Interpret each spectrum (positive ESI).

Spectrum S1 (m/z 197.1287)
82.066 -> I=7
84.045 -> I=57 (C4H6NO+)
84.081 -> I=9 (C5H10N+)
86.097 -> I=31 (C5H12N+)
99.093 -> I=40
100.076 -> I=12 (C5H10NO+ loss of C5H7NO)
116.071 -> I=12 (C5H10NO2+ loss of C5H7N)
125.004 -> I=7
127.088 -> I=9
130.088 -> I=32
137.109 -> I=26
140.071 -> I=38 (C7H10NO2+ loss of C3H7N)
141.102 -> I=21 (C7H13N2O+ loss of C3H4O)
141.139 -> I=16 (C8H17N2+ loss of C2O2)
142.088 -> I=6
151.088 -> I=7
152.071 -> I=25 (C8H10NO2+ loss of C2H7N)
153.104 -> I=10
158.013 -> I=13
167.118 -> I=32 (C9H15N2O+ loss of CH2O)
169.133 -> I=49 (C9H17N2O+ loss of CO)
170.084 -> I=9
170.139 -> I=7
174.988 -> I=15
176.025 -> I=7
179.118 -> I=52 (C10H15N2O+ loss of H2O)
180.124 -> I=10
197.129 -> I=100 (C10H17N2O2+ precursor)
Ion formula C10H17N2O2+; adduct and structure open. Confidence 0.98. tR 41 s.

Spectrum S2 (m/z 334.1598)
84.045 -> I=7 (C4H6NO+)
84.082 -> I=9
86.061 -> I=44 (C4H8NO+)
86.097 -> I=63 (C5H12N+)
87.056 -> I=7 (C3H7N2O+)
88.041 -> I=6
110.072 -> I=8 (C5H8N3+)
115.050 -> I=24 (C4H7N2O2+)
116.072 -> I=12
120.081 -> I=30 (C8H10N+)
129.068 -> I=6
130.050 -> I=8 (C5H8NO3+)
131.081 -> I=12 (C5H11N2O2+)
132.066 -> I=9 (C5H10NO3+)
132.102 -> I=44 (C6H14NO2+)
133.107 -> I=5
136.077 -> I=7
157.061 -> I=66 (C6H9N2O3+)
175.071 -> I=45 (C6H11N2O4+)
189.087 -> I=100 (C7H13N2O4+)
201.123 -> I=11 (C9H17N2O3+)
203.066 -> I=49 (C7H11N2O5+)
233.132 -> I=7
243.134 -> I=10 (C11H19N2O4+ loss of C2H5NO3)
247.128 -> I=13 (C10H19N2O5+ loss of C3H5NO2)
261.123 -> I=8
270.145 -> I=6 (C12H20N3O4+ loss of CH2O2 + H2O)
308.071 -> I=13
C13H24N3O7+; most likely C13H23N3O7 as [M+H]+. No structure assigned. Confidence 0.93. tR 42 s.
Possible structures for C13H23N3O7 [M+H]+ (probability): Ser-Asp-Leu, CC(C)CC(NC(=O)C(CC(=O)O)NC(=O)C(N)CO)C(=O)O (8%) | Ser-Asp-Ile, CCC(C)C(NC(=O)C(CC(=O)O)NC(=O)C(N)CO)C(=O)O (5%) | none of these (87%)

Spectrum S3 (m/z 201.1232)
84.081 -> I=2
85.040 -> I=4 (C3H5N2O+)
86.097 -> I=100 (C5H12N+)
87.056 -> I=11 (C3H7N2O+)
87.100 -> I=6
105.066 -> I=5 (C3H9N2O2+ loss of C6H8O)
114.092 -> I=7 (C6H12NO+ loss of C3H5NO2)
123.080 -> I=2
126.092 -> I=3
127.050 -> I=5 (C5H7N2O2+ loss of C4H10O)
128.107 -> I=24 (C7H14NO+ loss of C2H3NO2)
129.111 -> I=3
138.091 -> I=4
141.102 -> I=5 (C7H13N2O+ loss of C2H4O2)
153.102 -> I=4
155.081 -> I=4
155.118 -> I=6 (C8H15N2O+ loss of CH2O2)
156.102 -> I=6 (C8H14NO2+ loss of CH3NO)
157.076 -> I=3
171.113 -> I=3
173.128 -> I=63 (C8H17N2O2+ loss of CO)
174.132 -> I=7
183.113 -> I=13 (C9H15N2O2+ loss of H2O)
201.123 -> I=53 (C9H17N2O3+ precursor)
Ion formula C9H17N2O3+; adduct and structure open. Confidence 1.00. tR 52 s.

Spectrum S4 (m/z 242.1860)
84.045 -> I=22 (C4H6NO+)
84.081 -> I=14 (C5H10N+)
85.040 -> I=5 (C3H5N2O+)
86.097 -> I=41 (C5H12N+)
112.076 -> I=6 (C6H10NO+)
113.035 -> I=2
113.107 -> I=4 (C6H13N2+)
114.066 -> I=3
129.066 -> I=4
129.102 -> I=6 (C6H13N2O+)
132.102 -> I=23 (C6H14NO2+)
141.066 -> I=2
141.102 -> I=22 (C7H13N2O+)
152.143 -> I=3
169.097 -> I=3
197.128 -> I=24 (C10H17N2O2+ loss of C2H7N)
197.165 -> I=19 (C11H21N2O+ loss of CH3NO)
198.168 -> I=3
225.159 -> I=100 (C12H21N2O2+ loss of NH3)
226.163 -> I=17
242.186 -> I=70 (C12H24N3O2+ precursor)
C12H24N3O2+; most likely C12H23N3O2 as [M+H]+. No structure assigned. Confidence 0.72. tR 42 s.
Possible structures for C12H23N3O2 [M+H]+ (probability): 3-(4-aminobutyl)-6-(2-methylpropyl)piperazine-2,5-dione, CC(C)CC1NC(=O)C(CCCCN)NC1=O (40%) | 3-(4-aminobutyl)-6-[(2S)-butan-2-yl]piperazine-2,5-dione, CCC(C)C1NC(=O)C(CCCCN)NC1=O (in silico) (10%) | none of these (50%)

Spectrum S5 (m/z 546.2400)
84.046 -> I=8
86.061 -> I=5
86.097 -> I=12 (C5H12N+)
102.056 -> I=8
116.071 -> I=9 (C5H10NO2+)
127.088 -> I=4
129.104 -> I=4
130.051 -> I=5
132.067 -> I=5
147.077 -> I=6 (C5H11N2O3+)
148.060 -> I=7 (C5H10NO4+)
155.083 -> I=7
157.097 -> I=12 (C7H13N2O2+)
185.092 -> I=25 (C8H13N2O3+)
187.108 -> I=12 (C8H15N2O3+)
199.074 -> I=11 (C11H9N3O+•)
203.102 -> I=100 (C8H15N2O4+)
204.106 -> I=11
217.085 -> I=8
227.066 -> I=9 (C9H11N2O5+)
235.092 -> I=20 (C8H15N2O6+)
245.076 -> I=15 (C9H13N2O6+)
276.170 -> I=6 (C15H22N3O2+)
320.126 -> I=5
320.162 -> I=4
332.145 -> I=57 (C13H22N3O7+)
333.148 -> I=11
450.158 -> I=19 (C16H26N4O11+•)
C22H36N5O11+; most likely C22H35N5O11 as [M+H]+. No structure assigned. Confidence 0.94. tR 40 s.

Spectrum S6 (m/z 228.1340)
84.045 -> I=4 (C4H6NO+)
85.040 -> I=7 (C3H5N2O+)
86.097 -> I=63 (C5H12N+)
113.035 -> I=9 (C4H5N2O2+)
113.108 -> I=7 (C6H13N2+)
116.071 -> I=100 (C5H10NO2+)
117.074 -> I=2
140.071 -> I=2
141.102 -> I=44 (C7H13N2O+ loss of C3H5NO2)
142.106 -> I=4
155.118 -> I=3
163.086 -> I=5 (C9H11N2O+ loss of CH7NO2)
164.095 -> I=2
169.097 -> I=31 (C8H13N2O2+ loss of C2H5NO)
170.100 -> I=4
183.113 -> I=11 (C9H15N2O2+ loss of CH3NO)
211.107 -> I=94 (C10H15N2O3+ loss of NH3)
212.111 -> I=13
228.133 -> I=3 (C10H18N3O3+ precursor)
Ion formula C10H18N3O3+; adduct and structure open. Confidence 0.99. tR 45 s.
Possible structures for C10H17N3O3 [M+H]+ (probability): CC(C)CC1NC(=O)C(CC(N)=O)NC1=O (18%) | Cordycedipeptide A, CCC(C)C1NC(=O)C(CC(N)=O)NC1=O (15%) | none of these (67%)

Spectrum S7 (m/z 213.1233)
84.045 -> I=1 (C4H6NO+)
85.040 -> I=3 (C3H5N2O+)
86.061 -> I=19 (C4H8NO+)
86.097 -> I=6 (C5H12N+)
87.064 -> I=1
100.076 -> I=4 (C5H10NO+)
101.071 -> I=3 (C4H9N2O+)
110.097 -> I=1 (C7H12N+)
113.071 -> I=3 (C5H9N2O+)
114.055 -> I=17 (C5H8NO2+ loss of C5H9NO)
115.058 -> I=1
122.096 -> I=4 (C8H12N+ loss of C2H5NO3)
130.086 -> I=6 (C6H12NO2+ loss of C4H5NO)
131.090 -> I=1
139.123 -> I=14 (C8H15N2+ loss of C2H2O3)
140.126 -> I=2
141.066 -> I=7 (C6H9N2O2+ loss of C4H8O)
141.102 -> I=9 (C7H13N2O+ loss of C3H4O2)
141.138 -> I=2 (C8H17N2+ loss of C2O3)
149.107 -> I=1 (C9H13N2+ loss of CH2O2 + H2O)
167.118 -> I=24 (C9H15N2O+ loss of CH2O2)
168.122 -> I=3
169.133 -> I=17 (C9H17N2O+ loss of CO2)
185.128 -> I=11 (C9H17N2O2+ loss of CO)
187.144 -> I=3
195.112 -> I=5 (C10H15N2O2+ loss of H2O)
197.128 -> I=9
213.123 -> I=100 (C10H17N2O3+ precursor)
Ion formula C10H17N2O3+; adduct and structure open. Confidence 1.00. tR 45 s.

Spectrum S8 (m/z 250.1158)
82.054 -> I=1
84.045 -> I=1 (C4H6NO+)
84.081 -> I=2 (C5H10N+)
86.061 -> I=1
86.097 -> I=7 (C5H12N+)
87.045 -> I=1
88.040 -> I=1
104.108 -> I=1
107.050 -> I=1
110.072 -> I=18 (C5H8N3+)
116.072 -> I=1
129.104 -> I=1
132.103 -> I=1
134.062 -> I=1
138.054 -> I=4 (C7H8NO2+)
138.068 -> I=1
150.054 -> I=1
154.084 -> I=2 (C6H13NNaO2+ loss of C4H4N2O)
166.061 -> I=6 (C7H8N3O2+ loss of C3H9NaO)
171.115 -> I=1
175.121 -> I=1
178.134 -> I=7
188.109 -> I=1
206.132 -> I=1
223.155 -> I=5
228.917 -> I=1
234.123 -> I=3
250.116 -> I=100 (C10H17N3NaO3+ precursor)
Ion formula C10H17N3NaO3+; adduct and structure open. Likely class: Carboxylic acids and derivatives. Another ion of the same compound would help confirm this. Confidence 0.97. tR 42 s.

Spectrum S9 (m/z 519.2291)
84.045 -> I=55 (C4H6NO+)
86.097 -> I=40 (C5H12N+)
102.055 -> I=70 (C4H8NO2+)
103.060 -> I=4
116.071 -> I=4 (C5H10NO2+)
129.066 -> I=8 (C5H9N2O2+)
130.050 -> I=27 (C5H8NO3+)
141.066 -> I=6 (C6H9N2O2+)
148.060 -> I=35 (C5H10NO4+)
170.120 -> I=4
195.079 -> I=6
197.128 -> I=63 (C10H17N2O2+)
198.132 -> I=7
213.087 -> I=8 (C9H13N2O4+)
215.139 -> I=64 (C10H19N2O3+)
216.142 -> I=8
225.123 -> I=31 (C11H17N2O3+)
226.127 -> I=5
241.082 -> I=52 (C10H13N2O5+)
242.084 -> I=7
243.134 -> I=22 (C11H19N2O4+)
259.092 -> I=100 (C10H15N2O6+)
260.096 -> I=13
277.103 -> I=22 (C10H17N2O7+)
320.160 -> I=5 (C16H22N3O4+)
326.172 -> I=6 (C15H24N3O5+)
354.165 -> I=15 (C16H24N3O6+)
372.176 -> I=9 (C16H26N3O7+)
C21H35N4O11+; most likely C21H34N4O11 as [M+H]+. No structure assigned. Confidence 1.00. tR 50 s.
Possible structures for C21H34N4O11 [M+H]+ (probability): CC(C)CC(NC(=O)C(N)CCC(=O)O)C(=O)NC(CCC(=O)O)C(=O)NC(CCC(=O)O)C(=O)O (in silico) (15%) | none of these (85%)

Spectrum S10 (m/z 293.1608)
83.061 -> I=17 (C4H7N2+)
84.081 -> I=5 (C5H10N+)
86.061 -> I=3
86.097 -> I=4 (C5H12N+)
95.061 -> I=8 (C5H7N2+)
120.081 -> I=6 (C8H10N+)
124.087 -> I=4
130.065 -> I=7 (C9H8N+)
134.071 -> I=7 (C7H8N3+)
136.087 -> I=10 (C7H10N3+)
137.107 -> I=11 (C8H13N2+)
139.123 -> I=19 (C8H15N2+)
149.082 -> I=4
158.060 -> I=3
163.123 -> I=3
201.102 -> I=6 (C12H13N2O+ loss of C2H8N2O2)
202.134 -> I=4 (C12H16N3+ loss of C2H5NO3)
204.149 -> I=4
219.160 -> I=100 (C12H19N4+ loss of C2H2O3)
220.163 -> I=17
221.176 -> I=12 (C12H21N4+ loss of C2O3)
247.109 -> I=9
247.155 -> I=62 (C13H19N4O+ loss of CH2O2)
248.158 -> I=12
265.165 -> I=6 (C13H21N4O2+ loss of CO)
275.150 -> I=13 (C14H19N4O2+ loss of H2O)
276.153 -> I=3
293.160 -> I=49 (C14H21N4O3+ precursor)
Ion formula C14H21N4O3+; adduct and structure open. Confidence 0.99. tR 53 s.
Possible structures for C14H20N4O3 [M+H]+ (probability): CC(C)CC1NC=CN(C(Cc2cnc[nH]2)C(=O)O)C1=O (in silico) (10%) | none of these (90%)

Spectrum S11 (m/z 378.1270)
84.045 -> I=2
84.081 -> I=2
86.061 -> I=3 (C4H8NO+)
86.097 -> I=3 (C5H12N+)
110.071 -> I=1
116.071 -> I=3 (C5H10NO2+)
127.086 -> I=1
129.102 -> I=1
132.065 -> I=2
138.052 -> I=25 (C5H9NNaO2+)
139.056 -> I=1
152.032 -> I=2 (C5H7NNaO3+)
155.081 -> I=1
156.077 -> I=1
171.076 -> I=1
187.108 -> I=1
229.118 -> I=1
235.069 -> I=25 (C9H12N2NaO4+)
235.155 -> I=2
236.072 -> I=3
249.082 -> I=1
263.063 -> I=38 (C10H12N2NaO5+)
264.066 -> I=5
281.074 -> I=43 (C10H14N2NaO6+ loss of C5H7NO)
282.077 -> I=7
350.120 -> I=1
360.114 -> I=1
378.127 -> I=100 (C15H21N3NaO7+ precursor)
C15H21N3NaO7+; most likely C15H21N3O7 as [M+Na]+. No structure assigned. Confidence 0.95. tR 44 s.
Possible structures for C15H21N3O7 [M+Na]+ (probability): O=C(O)CCC(NC(=O)C1CCC(=O)N1)C(=O)N1CCCC1C(=O)O (in silico) (20%) | none of these (80%)

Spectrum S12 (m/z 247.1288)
86.097 -> I=100 (C5H12N+)
87.100 -> I=7
88.040 -> I=46 (C3H6NO2+)
98.024 -> I=3
110.024 -> I=8 (C5H4NO2+)
113.108 -> I=4 (C6H13N2+)
116.071 -> I=3
132.102 -> I=77 (C6H14NO2+)
133.105 -> I=7
138.091 -> I=3
141.102 -> I=27 (C7H13N2O+)
155.118 -> I=8 (C8H15N2O+ loss of C2H4O4)
156.102 -> I=5 (C8H14NO2+ loss of C2H5NO3)
158.060 -> I=4 (C10H8NO+ loss of H11NO4)
166.086 -> I=27 (C9H12NO2+ loss of CH7NO3)
167.089 -> I=3
181.061 -> I=7 (C8H9N2O3+ loss of C2H10O2)
183.113 -> I=14 (C9H15N2O2+ loss of CH2O2 + H2O)
184.097 -> I=5 (C9H14NO3+ loss of CH5NO2)
187.108 -> I=19 (C8H15N2O3+ loss of C2H4O2)
199.071 -> I=6 (C8H11N2O4+ loss of C2H8O)
201.103 -> I=9
201.123 -> I=79 (C9H17N2O3+ loss of CH2O2)
202.126 -> I=10
212.091 -> I=21 (C10H14NO4+ loss of H2O + NH3)
213.095 -> I=3
229.118 -> I=9 (C10H17N2O4+ loss of H2O)
247.129 -> I=20 (C10H19N2O5+ precursor)
Ion formula C10H19N2O5+; adduct and structure open. May be an in-source fragment. Confidence 1.00. tR 40 s.

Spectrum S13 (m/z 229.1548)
84.045 -> I=22 (C4H6NO+)
84.081 -> I=3
85.040 -> I=2
86.061 -> I=2
86.097 -> I=69 (C5H12N+)
87.100 -> I=4
113.035 -> I=3
113.108 -> I=2
116.071 -> I=100 (C5H10NO2+)
117.074 -> I=6
135.092 -> I=2
138.091 -> I=8 (C8H12NO+ loss of C3H9NO2)
140.071 -> I=3
141.102 -> I=15 (C7H13N2O+ loss of C4H8O2)
155.118 -> I=8 (C8H15N2O+ loss of C3H6O2)
163.086 -> I=11 (C9H11N2O+ loss of C2H10O2)
164.094 -> I=4
169.097 -> I=10 (C8H13N2O2+ loss of C3H8O)
170.099 -> I=3
172.099 -> I=2
183.113 -> I=71 (C9H15N2O2+ loss of C2H6O)
184.116 -> I=10
187.123 -> I=13
211.107 -> I=52
212.111 -> I=12
229.154 -> I=13 (C11H21N2O3+ precursor)
C11H21N2O3+; most likely C11H20N2O3 as [M+H]+. No structure assigned. Likely class: Carboxylic acids and derivatives. Confidence 0.95. tR 46 s.

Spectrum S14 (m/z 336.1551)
84.045 -> I=3
84.081 -> I=4
84.960 -> I=3
86.061 -> I=48 (C4H8NO+)
86.097 -> I=6 (C5H12N+)
116.071 -> I=5 (C5H10NO2+)
120.081 -> I=63 (C8H10N+)
121.084 -> I=5
129.102 -> I=2
132.065 -> I=100 (C5H10NO3+)
133.069 -> I=6
136.076 -> I=6 (C8H10NO+)
177.102 -> I=42 (C10H13N2O+)
178.106 -> I=4
189.087 -> I=81 (C7H13N2O4+)
190.090 -> I=8
205.097 -> I=7 (C11H13N2O2+)
227.102 -> I=4
233.128 -> I=6 (C13H17N2O2+)
261.123 -> I=6 (C14H17N2O3+ loss of C2H5NO2)
269.059 -> I=2
336.155 -> I=11 (C16H22N3O5+ precursor)
C16H22N3O5+; most likely C16H21N3O5 as [M+H]+. No structure assigned. Likely class: Carboxylic acids and derivatives. Confidence 0.99. tR 48 s.
Possible structures for C16H21N3O5 [M+H]+ (probability): NC(Cc1ccccc1)C(=O)NCC(=O)N1CC(O)CC1C(=O)O (in silico) (21%) | none of these (79%)

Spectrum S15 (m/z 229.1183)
84.045 -> I=49 (C4H6NO+)
85.040 -> I=3
85.048 -> I=2
86.097 -> I=11 (C5H12N+)
113.108 -> I=3
116.071 -> I=16 (C5H10NO2+)
118.086 -> I=25 (C5H12NO2+)
138.091 -> I=11 (C8H12NO+ loss of C2H5NO3)
141.102 -> I=24 (C7H13N2O+ loss of C3H4O3)
142.106 -> I=4
155.118 -> I=9 (C8H15N2O+ loss of C2H2O3)
169.097 -> I=4 (C8H13N2O2+ loss of C2H4O2)
183.113 -> I=100 (C9H15N2O2+ loss of CH2O2)
184.116 -> I=13
211.107 -> I=49 (C10H15N2O3+ loss of H2O)
212.111 -> I=11
229.119 -> I=6 (C10H17N2O4+ precursor)
Ion formula C10H17N2O4+; adduct and structure open. May be an in-source fragment. Confidence 1.00. tR 53 s.

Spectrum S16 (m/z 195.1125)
89.060 -> I=1
98.060 -> I=11 (C5H8NO+ loss of C5H7NO)
99.064 -> I=1
135.044 -> I=3 (C8H7O2+ loss of C2H8N2)
136.047 -> I=1
151.123 -> I=1 (C9H15N2+ loss of CO2)
172.952 -> I=1
195.113 -> I=100 (C10H15N2O2+ precursor)
Ion formula C10H15N2O2+; adduct and structure open. Confidence 1.00. tR 47 s.

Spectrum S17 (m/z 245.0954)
84.045 -> I=3
84.081 -> I=2
86.061 -> I=6 (C4H8NO+)
86.097 -> I=28 (C5H12N+)
88.040 -> I=4
104.053 -> I=6 (C4H10NS+)
114.091 -> I=3
132.102 -> I=15 (C6H14NO2+)
141.066 -> I=16 (C6H9N2O2+)
155.118 -> I=3
158.956 -> I=2
166.086 -> I=3
169.097 -> I=18 (C8H13N2O2+ loss of C2H4OS)
176.967 -> I=13
183.092 -> I=3
194.977 -> I=2
197.092 -> I=100 (C9H13N2O3+ loss of CH4S)
198.095 -> I=13
201.123 -> I=26 (C9H17N2O3+ loss of CS)
212.092 -> I=3
245.095 -> I=26 (C10H17N2O3S+ precursor)
C10H17N2O3S+; most likely C10H16N2O3S as [M+H]+. No structure assigned. Confidence 0.93. tR 53 s.
Possible structures for C10H16N2O3S [M+H]+ (probability): CSCCC1NC(=O)C2CC(O)CN2C1=O (43%) | CSCCC1N=C(O)C2CCC(O)N2C1=O (in silico) (6%) | CSCCC1NC(=O)C2C(O)CCN2C1=O (in silico) (3%) | none of these (48%)

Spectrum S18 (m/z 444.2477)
84.045 -> I=4
84.082 -> I=2
86.061 -> I=4 (C4H8NO+)
86.097 -> I=13 (C5H12N+)
87.056 -> I=3
101.071 -> I=3
102.055 -> I=3
116.071 -> I=5 (C5H10NO2+)
128.072 -> I=2
129.102 -> I=4 (C6H13N2O+)
130.050 -> I=9 (C5H8NO3+)
132.067 -> I=3
147.076 -> I=35 (C5H11N2O3+)
148.080 -> I=3
173.128 -> I=14 (C8H17N2O2+)
227.102 -> I=8 (C10H15N2O4+)
230.081 -> I=2
244.129 -> I=100 (C10H18N3O4+)
245.132 -> I=14
C19H34N5O7+; most likely C19H33N5O7 as [M+H]+. No structure assigned. Confidence 0.97. tR 54 s.
Possible structures for C19H33N5O7 [M+H]+ (probability): CCC(C)C(NC(=O)C(N)CO)C(=O)N1CCCC1C(=O)NC(CCC(N)=O)C(=O)O (in silico) (13%) | CC(C)CC(NC(=O)C(N)CO)C(=O)N1CCCC1C(=O)NC(CCC(N)=O)C(=O)O (in silico) (6%) | none of these (81%)

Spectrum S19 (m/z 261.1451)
81.034 -> I=3
84.045 -> I=62 (C4H6NO+)
84.081 -> I=3
85.048 -> I=3
86.097 -> I=83 (C5H12N+)
87.100 -> I=5
102.055 -> I=17 (C4H8NO2+)
111.044 -> I=2
116.071 -> I=6 (C5H10NO2+)
120.081 -> I=3
129.055 -> I=3
129.066 -> I=8 (C5H9N2O2+)
129.102 -> I=2
132.102 -> I=90 (C6H14NO2+)
133.105 -> I=7
141.066 -> I=9 (C6H9N2O2+)
147.065 -> I=3
155.070 -> I=5 (C8H11O3+)
197.128 -> I=100 (C10H17N2O2+ loss of CH2O2 + H2O)
198.131 -> I=15
225.123 -> I=9 (C11H17N2O3+ loss of 2 H2O)
243.134 -> I=70 (C11H19N2O4+ loss of H2O)
244.137 -> I=13
C11H21N2O5+; most likely C11H20N2O5 as [M+H]+. No structure assigned. Confidence 0.97. tR 42 s.
Possible structures for C11H20N2O5 [M+H]+ (probability): glutamylisoleucine, CCC(C)C(NC(=O)C(N)CCC(=O)O)C(=O)O (43%) | Glu-Leu, CC(C)CC(NC(=O)C(N)CCC(=O)O)C(=O)O (3%) | gamma-Glu-Ile, CCC(C)C(NC(=O)CCC(N)C(=O)O)C(=O)O (3%) | none of these (51%)

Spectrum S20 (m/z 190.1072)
86.061 -> I=3
87.045 -> I=100 (C4H7O2+)
88.048 -> I=5
88.076 -> I=5 (C4H10NO+)
105.963 -> I=4
106.050 -> I=3
116.966 -> I=9
128.050 -> I=4
130.066 -> I=4
130.086 -> I=76 (C6H12NO2+ loss of C2H4O2)
131.090 -> I=7
139.982 -> I=14
146.060 -> I=49
147.063 -> I=5
148.097 -> I=2
154.969 -> I=2
167.977 -> I=25
168.978 -> I=2
190.107 -> I=9 (C8H16NO4+ precursor)
Ion formula C8H16NO4+; adduct and structure open. Confidence 1.00. tR 49 s.

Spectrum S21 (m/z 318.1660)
75.057 -> I=7
84.046 -> I=26
84.081 -> I=12 (C5H10N+)
86.061 -> I=14 (C4H8NO+)
86.097 -> I=100 (C5H12N+)
102.055 -> I=17 (C4H8NO2+)
116.071 -> I=18 (C5H10NO2+)
120.082 -> I=12
130.050 -> I=28 (C5H8NO3+)
132.065 -> I=13 (C5H10NO3+)
132.102 -> I=65 (C6H14NO2+)
141.066 -> I=35 (C6H9N2O2+)
143.118 -> I=74 (C7H15N2O+)
144.102 -> I=47 (C7H14NO2+)
148.060 -> I=38 (C5H10NO4+)
159.079 -> I=39 (C9H9N3+•)
169.061 -> I=9 (C7H9N2O3+)
171.115 -> I=8
187.071 -> I=45 (C7H11N2O4+)
189.126 -> I=55 (C11H15N3+•)
190.129 -> I=7
201.123 -> I=20 (C9H17N2O3+)
247.128 -> I=23 (C10H19N2O5+ loss of C3H5NO)
251.051 -> I=11
259.144 -> I=10
277.122 -> I=8
297.055 -> I=17
318.166 -> I=9 (C13H24N3O6+ precursor)
C13H24N3O6+; most likely C13H23N3O6 as [M+H]+. No structure assigned. Confidence 0.95. tR 52 s.

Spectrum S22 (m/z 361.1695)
84.045 -> I=8 (C4H6NO+)
84.082 -> I=11
86.061 -> I=19 (C4H8NO+)
86.097 -> I=100 (C5H12N+)
87.056 -> I=17 (C3H7N2O+)
88.041 -> I=8
102.055 -> I=7 (C4H8NO2+)
115.050 -> I=26 (C4H7N2O2+)
116.071 -> I=23 (C5H10NO2+)
132.066 -> I=20 (C5H10NO3+)
132.104 -> I=11
157.061 -> I=23 (C6H9N2O3+)
174.079 -> I=28 (C10H10N2O+•)
183.115 -> I=18
184.072 -> I=9 (C7H10N3O3+)
185.056 -> I=33 (C7H9N2O4+)
201.126 -> I=13 (C12H15N3+•)
212.070 -> I=14 (C11H8N4O+•)
215.139 -> I=17 (C10H19N2O3+)
229.118 -> I=8 (C10H17N2O4+)
230.077 -> I=49 (C8H12N3O5+)
231.098 -> I=9 (C9H15N2O5+)
243.133 -> I=10 (C11H19N2O4+)
244.081 -> I=15 (C10H14NO6+)
253.119 -> I=7 (C12H17N2O4+)
280.128 -> I=17 (C13H18N3O4+ loss of CH7NO3)
298.139 -> I=20 (C13H20N3O5+ loss of CH5NO2)
326.134 -> I=10 (C14H20N3O6+ loss of H2O + NH3)
C14H25N4O7+; most likely C14H24N4O7 as [M+H]+. No structure assigned. Confidence 0.92. tR 41 s.

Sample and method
Source: Rothia sp.
Instrument: Q-Exactive
Preparation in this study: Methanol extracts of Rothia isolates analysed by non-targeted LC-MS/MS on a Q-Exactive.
Study design: Non-targeted LC-MS/MS profiling of methanol extracts from two Rothia isolates, with an agar blank, to look at their metabolites including valinomycin. The design compares two isolates.
Strain: isolate 4
Extract: methanol
Project: Rothia Isolates
Keywords: Metabolic profile, Rothia, Valinomycin, non-targeted LC-MS/MS
